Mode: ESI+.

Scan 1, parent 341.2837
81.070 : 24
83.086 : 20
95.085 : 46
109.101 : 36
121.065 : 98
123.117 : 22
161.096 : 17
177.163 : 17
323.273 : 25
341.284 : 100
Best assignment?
Ion formula C24H37O+; adduct and structure open. (p = 1.00). Eluted at 7.6 min.
Annotated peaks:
  81.070: C6H9+
  83.086: C6H11+
  95.085: C7H11+
  109.101: C8H13+
  121.065: C8H9O+
  161.096: C11H13O+ (loss of C13H24)
  177.163: C13H21+ (loss of C11H16O)
  323.273: C24H35+ (loss of H2O)
  341.284: precursor

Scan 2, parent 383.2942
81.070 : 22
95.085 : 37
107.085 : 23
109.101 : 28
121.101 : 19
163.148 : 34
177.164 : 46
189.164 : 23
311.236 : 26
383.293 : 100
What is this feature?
Ion formula C26H39O2+; adduct and structure open. (p = 1.00). Eluted at 7.5 min.
Annotated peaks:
  81.070: C6H9+
  95.085: C7H11+
  107.085: C8H11+
  109.101: C8H13+
  163.148: C12H19+
  177.164: C13H21+
  189.164: C14H21+ (loss of C12H18O2)
  311.236: C22H31O+ (loss of C4H8O)
  383.293: precursor

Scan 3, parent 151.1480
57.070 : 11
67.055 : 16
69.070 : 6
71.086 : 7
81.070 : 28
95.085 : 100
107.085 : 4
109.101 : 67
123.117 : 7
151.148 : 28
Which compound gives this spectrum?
Ion formula C11H19+; adduct and structure open. (p = 1.00). Eluted at 7.4 min.
Annotated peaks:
  57.070: C4H9+ (loss of C7H10)
  67.055: C5H7+ (loss of C6H12)
  69.070: C5H9+ (loss of C6H10)
  71.086: C5H11+ (loss of C6H8)
  81.070: C6H9+ (loss of C5H10)
  95.085: C7H11+ (loss of C4H8)
  107.085: C8H11+ (loss of C3H8)
  109.101: C8H13+ (loss of C3H6)
  151.148: precursor

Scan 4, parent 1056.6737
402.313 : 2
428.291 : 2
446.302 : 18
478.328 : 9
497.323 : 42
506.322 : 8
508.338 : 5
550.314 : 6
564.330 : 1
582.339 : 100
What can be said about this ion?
No annotation. Eluted at 7.6 min.

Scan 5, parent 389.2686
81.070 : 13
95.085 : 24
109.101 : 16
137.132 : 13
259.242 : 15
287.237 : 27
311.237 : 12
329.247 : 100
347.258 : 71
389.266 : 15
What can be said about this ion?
Ion formula C24H37O4+; adduct and structure open. (p = 1.00). Eluted at 7.5 min.
Annotated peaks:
  81.070: C6H9+
  95.085: C7H11+
  109.101: C8H13+
  137.132: C10H17+
  259.242: C19H31+ (loss of C5H6O4)
  287.237: C20H31O+ (loss of C4H6O3)
  311.237: C22H31O+ (loss of C2H6O3)
  329.247: C22H33O2+ (loss of C2H4O2)
  347.258: C22H35O3+ (loss of C2H2O)
  389.266: precursor

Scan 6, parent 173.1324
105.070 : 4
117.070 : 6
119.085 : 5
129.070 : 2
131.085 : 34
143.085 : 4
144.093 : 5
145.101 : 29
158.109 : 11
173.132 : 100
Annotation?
Ion formula C13H17+; adduct and structure open. (p = 1.00). Eluted at 7.6 min.
Annotated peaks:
  105.070: C8H9+ (loss of C5H8)
  117.070: C9H9+ (loss of C4H8)
  119.085: C9H11+ (loss of C4H6)
  129.070: C10H9+ (loss of C3H8)
  131.085: C10H11+ (loss of C3H6)
  143.085: C11H11+ (loss of C2H6)
  144.093: C11H12+•
  145.101: C11H13+ (loss of C2H4)
  158.109: C12H14+•
  173.132: precursor

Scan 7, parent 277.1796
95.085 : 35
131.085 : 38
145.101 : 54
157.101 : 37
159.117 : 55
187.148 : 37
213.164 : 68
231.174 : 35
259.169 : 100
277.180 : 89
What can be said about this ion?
Ion formula C17H25O3+; adduct and structure open. (p = 1.00). Eluted at 7.6 min.
Annotated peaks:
  95.085: C7H11+ (loss of C10H14O3)
  131.085: C10H11+ (loss of C7H14O3)
  145.101: C11H13+ (loss of C6H12O3)
  157.101: C12H13+ (loss of C5H12O3)
  159.117: C12H15+ (loss of C5H10O3)
  187.148: C14H19+ (loss of C3H6O3)
  213.164: C16H21+ (loss of CH2O2 + H2O)
  231.174: C16H23O+ (loss of CH2O2)
  259.169: C17H23O2+ (loss of H2O)
  277.180: precursor

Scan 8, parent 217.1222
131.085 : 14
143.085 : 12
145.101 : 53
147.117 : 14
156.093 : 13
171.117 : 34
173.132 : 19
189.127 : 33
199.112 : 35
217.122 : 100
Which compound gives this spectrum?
Ion formula C14H17O2+; adduct and structure open. (p = 1.00). Eluted at 7.4 min.
Annotated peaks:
  131.085: C10H11+ (loss of C4H6O2)
  143.085: C11H11+ (loss of C3H6O2)
  145.101: C11H13+ (loss of C3H4O2)
  147.117: C11H15+ (loss of C3H2O2)
  156.093: C12H12+•
  171.117: C13H15+ (loss of CH2O2)
  173.132: C13H17+ (loss of CO2)
  189.127: C13H17O+ (loss of CO)
  199.112: C14H15O+ (loss of H2O)
  217.122: precursor

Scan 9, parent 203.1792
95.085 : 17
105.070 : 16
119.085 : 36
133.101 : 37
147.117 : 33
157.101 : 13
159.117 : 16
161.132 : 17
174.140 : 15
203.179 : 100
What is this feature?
Ion formula C15H23+; adduct and structure open. (p = 1.00). Eluted at 7.5 min.
Annotated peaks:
  95.085: C7H11+ (loss of C8H12)
  105.070: C8H9+ (loss of C7H14)
  119.085: C9H11+ (loss of C6H12)
  147.117: C11H15+ (loss of C4H8)
  159.117: C12H15+ (loss of C3H8)
  161.132: C12H17+ (loss of C3H6)
  174.140: C13H18+•
  203.179: precursor

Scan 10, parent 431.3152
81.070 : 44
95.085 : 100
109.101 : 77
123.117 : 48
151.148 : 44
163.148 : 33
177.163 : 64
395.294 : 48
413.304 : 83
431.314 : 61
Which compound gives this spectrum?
Likely formula C27H42O4 ([M+H]+, ion C27H43O4+). (p = 0.76). Eluted at 7.5 min.
Annotated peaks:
  81.070: C6H9+
  95.085: C7H11+
  109.101: C8H13+
  151.148: C11H19+
  163.148: C12H19+
  177.163: C13H21+
  395.294: C27H39O2+ (loss of 2 H2O)
  413.304: C27H41O3+ (loss of H2O)
  431.314: precursor

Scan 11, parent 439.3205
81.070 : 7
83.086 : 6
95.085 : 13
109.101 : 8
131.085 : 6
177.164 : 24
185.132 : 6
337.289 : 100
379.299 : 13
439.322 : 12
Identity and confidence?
Ion formula C29H43O3+; adduct and structure open. (p = 1.00). Eluted at 7.6 min.
Annotated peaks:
  81.070: C6H9+
  83.086: C6H11+
  95.085: C7H11+
  109.101: C8H13+
  131.085: C10H11+
  177.164: C13H21+
  185.132: C14H17+
  337.289: C25H37+ (loss of C4H6O3)
  379.299: C27H39O+ (loss of C2H4O2)
  439.322: precursor

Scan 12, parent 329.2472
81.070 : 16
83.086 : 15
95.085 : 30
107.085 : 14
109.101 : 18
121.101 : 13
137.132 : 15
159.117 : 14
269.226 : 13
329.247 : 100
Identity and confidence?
Ion formula C22H33O2+; adduct and structure open. (p = 0.99). Eluted at 7.5 min.
Annotated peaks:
  81.070: C6H9+
  83.086: C6H11+
  95.085: C7H11+
  107.085: C8H11+
  109.101: C8H13+
  137.132: C10H17+ (loss of C12H16O2)
  159.117: C12H15+ (loss of C10H18O2)
  269.226: C20H29+ (loss of C2H4O2)
  329.247: precursor

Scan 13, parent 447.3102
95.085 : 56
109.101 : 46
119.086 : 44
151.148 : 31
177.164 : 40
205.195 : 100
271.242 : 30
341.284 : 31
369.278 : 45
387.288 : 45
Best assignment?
Ion formula C27H43O5+; adduct and structure open. (p = 0.99). Eluted at 7.5 min.
Annotated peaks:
  95.085: C7H11+
  109.101: C8H13+
  119.086: C9H11+
  151.148: C11H19+
  177.164: C13H21+
  205.195: C15H25+
  271.242: C20H31+ (loss of C7H12O5)
  341.284: C24H37O+ (loss of C3H6O4)
  369.278: C25H37O2+ (loss of C2H6O3)
  387.288: C25H39O3+ (loss of C2H4O2)

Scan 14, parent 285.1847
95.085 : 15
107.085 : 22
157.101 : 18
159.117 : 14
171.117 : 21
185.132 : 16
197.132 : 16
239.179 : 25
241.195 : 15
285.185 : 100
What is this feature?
Ion formula C19H25O2+; adduct and structure open. Possibly formed in the source. (p = 0.99). Eluted at 7.5 min.
Annotated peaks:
  95.085: C7H11+ (loss of C12H14O2)
  107.085: C8H11+ (loss of C11H14O2)
  157.101: C12H13+ (loss of C7H12O2)
  159.117: C12H15+ (loss of C7H10O2)
  171.117: C13H15+ (loss of C6H10O2)
  185.132: C14H17+ (loss of C5H8O2)
  197.132: C15H17+ (loss of C4H8O2)
  239.179: C18H23+ (loss of CH2O2)
  241.195: C18H25+ (loss of CO2)
  285.185: precursor

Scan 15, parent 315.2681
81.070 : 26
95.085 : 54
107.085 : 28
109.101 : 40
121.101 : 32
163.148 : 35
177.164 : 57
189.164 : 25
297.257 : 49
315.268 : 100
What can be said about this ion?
Ion formula C22H35O+; adduct and structure open. Possibly formed in the source. (p = 1.00). Eluted at 7.5 min.
Annotated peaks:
  81.070: C6H9+
  95.085: C7H11+
  107.085: C8H11+
  109.101: C8H13+
  163.148: C12H19+ (loss of C10H16O)
  177.164: C13H21+ (loss of C9H14O)
  189.164: C14H21+ (loss of C8H14O)
  297.257: C22H33+ (loss of H2O)
  315.268: precursor

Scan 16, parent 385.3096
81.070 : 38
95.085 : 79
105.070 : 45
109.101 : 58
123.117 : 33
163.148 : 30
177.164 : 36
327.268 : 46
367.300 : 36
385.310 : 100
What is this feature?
Ion formula C26H41O2+; adduct and structure open. (p = 1.00). Eluted at 7.4 min.
Annotated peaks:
  81.070: C6H9+
  95.085: C7H11+
  105.070: C8H9+
  109.101: C8H13+
  163.148: C12H19+
  177.164: C13H21+
  327.268: C23H35O+ (loss of C3H6O)
  367.300: C26H39O+ (loss of H2O)
  385.310: precursor

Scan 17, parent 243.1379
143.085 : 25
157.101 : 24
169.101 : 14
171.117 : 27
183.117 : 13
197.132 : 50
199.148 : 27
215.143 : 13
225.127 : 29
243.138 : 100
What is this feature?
Ion formula C16H19O2+; adduct and structure open. (p = 1.00). Eluted at 7.4 min.
Annotated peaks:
  143.085: C11H11+ (loss of C5H8O2)
  157.101: C12H13+ (loss of C4H6O2)
  169.101: C13H13+ (loss of C3H6O2)
  171.117: C13H15+ (loss of C3H4O2)
  183.117: C14H15+ (loss of C2H4O2)
  197.132: C15H17+ (loss of CH2O2)
  199.148: C15H19+ (loss of CO2)
  215.143: C15H19O+ (loss of CO)
  225.127: C16H17O+ (loss of H2O)
  243.138: precursor

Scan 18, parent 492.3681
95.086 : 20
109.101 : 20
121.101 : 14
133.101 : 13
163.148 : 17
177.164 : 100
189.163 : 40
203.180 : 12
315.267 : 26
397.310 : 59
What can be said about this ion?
Ion formula C29H50NO5+; adduct and structure open. (p = 0.98). Eluted at 7.5 min.
Annotated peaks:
  95.086: C7H11+
  109.101: C8H13+
  163.148: C12H19+
  177.164: C13H21+
  189.163: C14H21+
  203.180: C15H23+
  315.267: C22H35O+ (loss of C7H15NO4)
  397.310: C27H41O2+ (loss of C2H9NO3)

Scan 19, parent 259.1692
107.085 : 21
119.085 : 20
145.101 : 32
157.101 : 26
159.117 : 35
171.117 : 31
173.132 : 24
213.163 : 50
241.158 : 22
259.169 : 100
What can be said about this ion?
Ion formula C17H23O2+; adduct and structure open. (p = 1.00). Eluted at 7.6 min.
Annotated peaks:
  107.085: C8H11+ (loss of C9H12O2)
  119.085: C9H11+ (loss of C8H12O2)
  145.101: C11H13+ (loss of C6H10O2)
  157.101: C12H13+ (loss of C5H10O2)
  159.117: C12H15+ (loss of C5H8O2)
  171.117: C13H15+ (loss of C4H8O2)
  173.132: C13H17+ (loss of C4H6O2)
  213.163: C16H21+ (loss of CH2O2)
  241.158: C17H21O+ (loss of H2O)
  259.169: precursor

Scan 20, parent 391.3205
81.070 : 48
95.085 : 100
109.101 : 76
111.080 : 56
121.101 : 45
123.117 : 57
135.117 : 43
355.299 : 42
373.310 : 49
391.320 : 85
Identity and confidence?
Ion formula C25H43O3+; adduct and structure open. (p = 0.99). Eluted at 7.5 min.
Annotated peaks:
  81.070: C6H9+
  95.085: C7H11+
  109.101: C8H13+
  111.080: C7H11O+
  355.299: C25H39O+ (loss of 2 H2O)
  373.310: C25H41O2+ (loss of H2O)
  391.320: precursor

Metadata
Source given for the study: environmental samples
Acquired on: Q Exactive
Study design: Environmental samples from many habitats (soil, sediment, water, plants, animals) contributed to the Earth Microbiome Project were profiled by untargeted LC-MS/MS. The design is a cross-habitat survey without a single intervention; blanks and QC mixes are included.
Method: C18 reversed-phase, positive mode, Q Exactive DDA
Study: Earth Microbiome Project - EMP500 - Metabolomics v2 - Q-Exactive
